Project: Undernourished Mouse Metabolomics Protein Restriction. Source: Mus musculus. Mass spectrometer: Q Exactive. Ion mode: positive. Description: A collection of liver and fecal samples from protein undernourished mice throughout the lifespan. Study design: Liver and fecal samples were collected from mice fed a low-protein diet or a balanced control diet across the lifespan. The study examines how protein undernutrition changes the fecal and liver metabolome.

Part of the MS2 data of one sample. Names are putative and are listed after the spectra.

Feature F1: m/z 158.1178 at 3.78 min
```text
  (158.117, 1000) [C8H16NO2+ (precursor)]
  (146.961, 20)
  (140.107, 44) [C8H14NO+ (H2O lost)]
  (130.123, 18)
  (128.950, 33)
  (112.112, 347) [C7H14N+ (CH2O2 lost)]
  (112.076, 36) [C6H10NO+ (C2H6O lost)]
  (102.055, 75) [C4H8NO2+ (C4H8 lost)]
  (97.101, 135) [C7H13+ (CH3NO2 lost)]
  (97.065, 604) [C6H9O+ (C2H7NO lost)]
  (95.085, 34) [C7H11+ (CH5NO2 lost)]
  (86.096, 123) [C5H12N+ (C3H4O2 lost)]
  (84.081, 33) [C5H10N+ (C3H6O2 lost)]
  (83.085, 24) [C6H11+ (C2H5NO2 lost)]
  (74.060, 24) [C3H8NO+ (C5H8O lost)]
  (70.065, 53) [C4H8N+ (C4H8O2 lost)]
  (69.070, 386) [C5H9+ (C3H7NO2 lost)]
  (67.054, 18)
  (56.050, 143) [C3H6N+]
  (55.935, 49)
  (55.054, 132) [C4H7+]
```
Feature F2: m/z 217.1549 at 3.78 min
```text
  (217.154, 78) [C10H21N2O3+ (precursor)]
  (157.133, 170) [C8H17N2O+ (C2H4O2 lost)]
  (146.117, 886) [C7H16NO2+ (C3H5NO lost)]
  (144.081, 40)
  (86.096, 1000) [C5H12N+]
  (72.081, 31)
```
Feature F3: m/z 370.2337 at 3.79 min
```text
  (370.233, 1000) [C18H32N3O5+ (precursor)]
  (324.227, 162) [C17H30N3O3+ (CH2O2 lost)]
  (156.077, 165) [C6H10N3O2+]
  (112.087, 47) [C5H10N3+]
  (110.071, 979) [C5H8N3+]
  (95.060, 113) [C5H7N2+]
  (93.045, 55) [C5H5N2+]
  (83.060, 93) [C4H7N2+]
  (70.065, 32)
```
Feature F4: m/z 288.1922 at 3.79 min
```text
  (189.123, 62) [C8H17N2O3+ (C5H9NO lost)]
  (157.097, 386) [C7H13N2O2+]
  (143.118, 79) [C7H15N2O+]
  (132.102, 184) [C6H14NO2+]
  (130.065, 31)
  (129.102, 865) [C6H13N2O+]
  (86.096, 315) [C5H12N+]
  (72.081, 1000) [C4H10N+]
  (55.054, 60) [C4H7+]
```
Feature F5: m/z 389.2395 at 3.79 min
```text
  (389.240, 49) [C17H33N4O6+ (precursor)]
  (276.155, 128) [C11H22N3O5+]
  (258.144, 48) [C11H20N3O4+]
  (240.134, 33)
  (201.123, 193) [C9H17N2O3+]
  (189.123, 182) [C8H17N2O3+]
  (173.128, 115) [C8H17N2O2+]
  (145.061, 58) [C5H9N2O3+]
  (143.118, 93) [C7H15N2O+]
  (132.102, 159) [C6H14NO2+]
  (117.066, 47) [C4H9N2O2+]
  (86.096, 1000) [C5H12N+]
  (74.060, 31)
  (72.081, 145) [C4H10N+]
  (70.065, 37)
  (69.070, 61) [C5H9+]
  (60.044, 86) [C2H6NO+]
```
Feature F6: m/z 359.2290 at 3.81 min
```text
  (359.229, 68) [C16H31N4O5+ (precursor)]
  (341.218, 101) [C16H29N4O4+ (H2O lost)]
  (242.149, 89) [C11H20N3O3+]
  (228.134, 256) [C10H18N3O3+]
  (211.108, 58) [C10H15N2O3+]
  (200.139, 60) [C9H18N3O2+]
  (189.123, 157) [C8H17N2O3+]
  (183.113, 98) [C9H15N2O2+]
  (182.129, 142) [C9H16N3O+]
  (171.113, 134) [C8H15N2O2+]
  (143.118, 280) [C7H15N2O+]
  (132.102, 233) [C6H14NO2+]
  (120.080, 68) [C8H10N+]
  (117.102, 79) [C5H13N2O+]
  (116.070, 67) [C5H10NO2+]
  (86.096, 801) [C5H12N+]
  (84.081, 68) [C5H10N+]
  (84.044, 181) [C4H6NO+]
  (83.060, 139) [C4H7N2+]
  (72.081, 1000) [C4H10N+]
  (70.065, 201) [C4H8N+]
  (55.054, 86) [C4H7+]
```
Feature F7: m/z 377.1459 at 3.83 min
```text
  (377.145, 1000) [C17H21N4O6+ (precursor)]
  (243.087, 710) [C12H11N4O2+]
  (216.076, 162) [C11H10N3O2+]
  (200.083, 55) [C11H10N3O+]
  (198.066, 68) [C11H8N3O+]
  (172.087, 254) [C10H10N3+]
  (120.081, 56)
  (110.071, 38)
  (104.053, 61)
  (99.044, 50) [C5H7O2+]
  (86.096, 134)
  (84.081, 50)
  (81.033, 39) [C5H5O+]
  (75.044, 31) [C3H7O2+]
  (73.028, 32) [C3H5O2+]
  (72.081, 64)
  (71.049, 36) [C4H7O+]
  (70.065, 143)
  (69.033, 145) [C4H5O+]
  (61.029, 39) [C2H5O2+]
  (57.034, 105) [C3H5O+]
  (56.050, 37)
```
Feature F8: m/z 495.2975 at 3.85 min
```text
  (495.296, 1000) [C28H39N4O4+ (precursor)]
  (478.268, 59) [C28H36N3O4+ (NH3 lost)]
  (466.268, 69) [C27H36N3O4+ (CH3N lost)]
  (421.211, 63) [C25H29N2O4+ (C3H10N2 lost)]
  (271.096, 54) [C16H15O4+]
  (253.086, 70) [C16H13O3+]
  (225.091, 219) [C15H13O2+]
  (213.090, 74) [C14H13O2+]
  (155.118, 143) [C8H15N2O+]
  (136.076, 68) [C8H10NO+]
  (129.102, 64) [C6H13N2O+]
  (120.081, 91) [C8H10N+]
  (113.071, 55) [C5H9N2O+]
  (112.112, 268) [C7H14N+]
  (100.076, 186) [C5H10NO+]
  (98.096, 53) [C6H12N+]
  (86.096, 202) [C5H12N+]
  (84.081, 322) [C5H10N+]
  (72.081, 166) [C4H10N+]
  (70.065, 270) [C4H8N+]
  (58.065, 50) [C3H8N+]
  (56.050, 52) [C3H6N+]
```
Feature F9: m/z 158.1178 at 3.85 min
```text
  (158.117, 1000) [C8H16NO2+ (precursor)]
  (146.961, 56)
  (140.107, 40) [C8H14NO+ (H2O lost)]
  (135.945, 44)
  (130.122, 42) [C7H16NO+ (CO lost)]
  (130.065, 42)
  (128.951, 76)
  (112.112, 592) [C7H14N+ (CH2O2 lost)]
  (112.075, 43) [C6H10NO+ (C2H6O lost)]
  (102.055, 153) [C4H8NO2+ (C4H8 lost)]
  (97.101, 116) [C7H13+ (CH3NO2 lost)]
  (97.065, 575) [C6H9O+ (C2H7NO lost)]
  (95.085, 48) [C7H11+ (CH5NO2 lost)]
  (86.096, 243) [C5H12N+ (C3H4O2 lost)]
  (84.081, 55) [C5H10N+ (C3H6O2 lost)]
  (83.085, 44) [C6H11+ (C2H5NO2 lost)]
  (72.937, 37)
  (70.065, 89) [C4H8N+ (C4H8O2 lost)]
  (69.070, 406) [C5H9+ (C3H7NO2 lost)]
  (56.050, 286) [C3H6N+]
  (55.935, 99)
  (55.054, 142) [C4H7+]
```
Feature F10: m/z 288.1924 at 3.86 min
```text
  (189.123, 47) [C8H17N2O3+ (C5H9NO lost)]
  (171.112, 38)
  (157.097, 295) [C7H13N2O2+]
  (143.118, 127) [C7H15N2O+]
  (132.102, 189) [C6H14NO2+]
  (130.065, 42) [C9H8N+]
  (129.102, 797) [C6H13N2O+]
  (86.096, 381) [C5H12N+]
  (72.081, 1000) [C4H10N+]
  (55.054, 57) [C4H7+]
```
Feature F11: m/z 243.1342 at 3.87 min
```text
  (243.134, 157) [C11H19N2O4+ (precursor)]
  (225.125, 52)
  (197.128, 475) [C10H17N2O2+ (CH2O2 lost)]
  (141.066, 31)
  (132.102, 411) [C6H14NO2+]
  (130.086, 40) [C6H12NO2+]
  (129.065, 50) [C5H9N2O2+]
  (86.096, 1000) [C5H12N+]
  (84.044, 841) [C4H6NO+]
  (70.065, 222) [C4H8N+]
  (56.050, 34) [C3H6N+]
```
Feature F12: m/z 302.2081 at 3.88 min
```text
  (221.081, 50)
  (203.138, 61) [C9H19N2O3+ (C5H9NO lost)]
  (185.128, 72) [C9H17N2O2+]
  (171.113, 416) [C8H15N2O2+]
  (161.059, 55) [C10H9O2+]
  (159.091, 33)
  (157.133, 116) [C8H17N2O+]
  (143.118, 551) [C7H15N2O+]
  (132.102, 103) [C6H14NO2+]
  (86.096, 399) [C5H12N+]
  (72.081, 1000) [C4H10N+]
  (70.065, 60) [C4H8N+]
  (55.054, 55) [C4H7+]
```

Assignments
F1 (158.1178): Composition C8H16NO2+; not identified further.
F2 (217.1549): Likely formula C10H20N2O3 ([M+H]+, ion C10H21N2O3+).
F3 (370.2337): Ion formula probably C18H32N3O5+. Likely class: Carboxylic acids and derivatives.
F4 (288.1922): Likely formula C13H25N3O4 ([M+H]+, ion C13H26N3O4+).
Structure candidates for C13H25N3O4 [M+H]+, most likely first: Gly-Val-Leu, CC(C)CC(NC(=O)C(NC(=O)CN)C(C)C)C(=O)O, p=0.32 | Gly-Val-Ile, CCC(C)C(NC(=O)C(NC(=O)CN)C(C)C)C(=O)O, p=0.07 | not listed, p=0.61
F5 (389.2395): Likely formula C17H32N4O6 ([M+H]+, ion C17H33N4O6+). Likely class: Polypeptides.
F6 (359.2290): Likely formula C16H30N4O5 ([M+H]+, ion C16H31N4O5+).
F7 (377.1459): Formula C17H20N4O6, ion [M+H]+. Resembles Riboflavin (Cc1cc2nc3c(O)nc(=O)nc-3n(CC(O)C(O)C(O)CO)c2cc1C) but not peak for peak; possibly an isomer.
F8 (495.2975): Likely formula C28H38N4O4 ([M+H]+, ion C28H39N4O4+). Likely class: Macrolactams.
Structure candidates for C28H38N4O4 [M+H]+, most likely first: O=C1CC2NCCCNCCCCN(CCCN1)C(=O)CCc1ccc(O)c(c1)Oc1ccc2cc1 (in silico), p=0.17 | O=C1CC2NCCCNCCCCN(CCCN1)C(=O)C(Cc1ccc(O)cc1)c1cc2ccc1O (in silico), p=0.03 | not listed, p=0.80
F9 (158.1178): Composition C8H16NO2+; not identified further.
F10 (288.1924): Likely formula C13H25N3O4 ([M+H]+, ion C13H26N3O4+). Likely class: Carboxylic acids and derivatives.
Structure candidates for C13H25N3O4 [M+H]+, most likely first: Gly-Val-Leu, CC(C)CC(NC(=O)C(NC(=O)CN)C(C)C)C(=O)O, p=0.32 | Gly-Val-Ile, CCC(C)C(NC(=O)C(NC(=O)CN)C(C)C)C(=O)O, p=0.07 | not listed, p=0.61
F11 (243.1342): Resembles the [M+H]+ spectrum of Pyroglutamylvaline (CC(C)C(NC(=O)C1CCC(=O)N1)C(=O)O, m/z 229.1183); the precursor differs by +CH2. (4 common, 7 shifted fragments) Ion C11H19N2O4+, neutral C11H18N2O4. Probably one more CH2 (methylated form or homolog); the site is not known. The link is tentative.
F12 (302.2081): Likely formula C14H27N3O4 ([M+H]+, ion C14H28N3O4+).
Structure candidates for C14H27N3O4 [M+H]+, most likely first: Ala-Val-Ile, CCC(C)C(NC(=O)C(NC(=O)C(C)N)C(C)C)C(=O)O, p=0.18 | Ala-Val-Leu, CC(C)CC(NC(=O)C(NC(=O)C(C)N)C(C)C)C(=O)O, p=0.12 | not listed, p=0.70
